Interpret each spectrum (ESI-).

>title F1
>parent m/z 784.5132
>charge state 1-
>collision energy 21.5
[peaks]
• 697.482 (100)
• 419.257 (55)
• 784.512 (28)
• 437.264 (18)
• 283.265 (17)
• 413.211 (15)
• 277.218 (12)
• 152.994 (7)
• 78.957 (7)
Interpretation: Composition C42H75NO10P-; not identified further. (p = 1.00). Observed at 12.8 min.
Peaks:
m/z 784.512 precursor
m/z 697.482 C39H70O8P- (C3H5NO2 lost)
m/z 419.257 C21H40O6P-
m/z 413.211 C28H29O3-
m/z 277.218 C18H29O2-

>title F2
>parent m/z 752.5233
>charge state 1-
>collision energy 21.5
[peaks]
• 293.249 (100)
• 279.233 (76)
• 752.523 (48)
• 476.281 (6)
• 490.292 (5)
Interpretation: C42H75NO8P-; most likely C42H76NO8P as [M-H]-. No structure assigned. (p = 1.00). Observed at 12.8 min.
Peaks:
m/z 752.523 precursor
m/z 490.292 C24H45NO7P-
m/z 293.249 C19H33O2-
m/z 279.233 C18H31O2-

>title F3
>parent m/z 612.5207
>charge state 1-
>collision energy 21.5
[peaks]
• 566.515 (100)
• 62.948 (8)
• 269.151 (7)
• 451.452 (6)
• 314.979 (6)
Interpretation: Composition C36H70NO6-; not identified further. (p = 0.93). Observed at 14.2 min.
Peaks:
m/z 566.515 C35H68NO4- (CH2O2 lost)
m/z 451.452 C30H59O2-

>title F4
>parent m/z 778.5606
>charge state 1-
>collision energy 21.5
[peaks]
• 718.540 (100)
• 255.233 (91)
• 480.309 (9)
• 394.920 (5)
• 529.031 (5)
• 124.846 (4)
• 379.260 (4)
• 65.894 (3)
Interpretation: Fragments are those of a phosphatidylcholine. Mass fits PC 16:0_16:0, C40H80NO8P, as [M+HCOO]-. The spectrum gives chain length, not branching or attachment site. Observed at 14.3 min.
Peaks:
m/z 718.540 C39H77NO8P- (C2H4O2 lost)
m/z 480.309 C23H47NO7P-
m/z 255.233 C16H31O2-

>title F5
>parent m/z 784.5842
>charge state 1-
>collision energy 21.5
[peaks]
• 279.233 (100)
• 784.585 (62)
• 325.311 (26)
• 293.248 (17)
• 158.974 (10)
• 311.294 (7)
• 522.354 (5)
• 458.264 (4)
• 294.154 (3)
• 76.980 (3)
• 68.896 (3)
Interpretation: Composition C44H83NO8P-; not identified further. (p = 1.00). Observed at 18.7 min.
Peaks:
m/z 784.585 precursor
m/z 325.311 C21H41O2-
m/z 293.248 C19H33O2-
m/z 279.233 C18H31O2-

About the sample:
Organism: Solanum lycopersicum
Instrument: Thermo Q Exactive Plus Orbitrap
Study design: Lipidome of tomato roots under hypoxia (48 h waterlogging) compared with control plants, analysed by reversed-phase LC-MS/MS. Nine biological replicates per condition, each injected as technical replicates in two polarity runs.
Material: roots
Strain: Moneymaker
Treatment: hypoxia (48 h waterlogging)
Method: C30 reversed phase, negative mode
Extract: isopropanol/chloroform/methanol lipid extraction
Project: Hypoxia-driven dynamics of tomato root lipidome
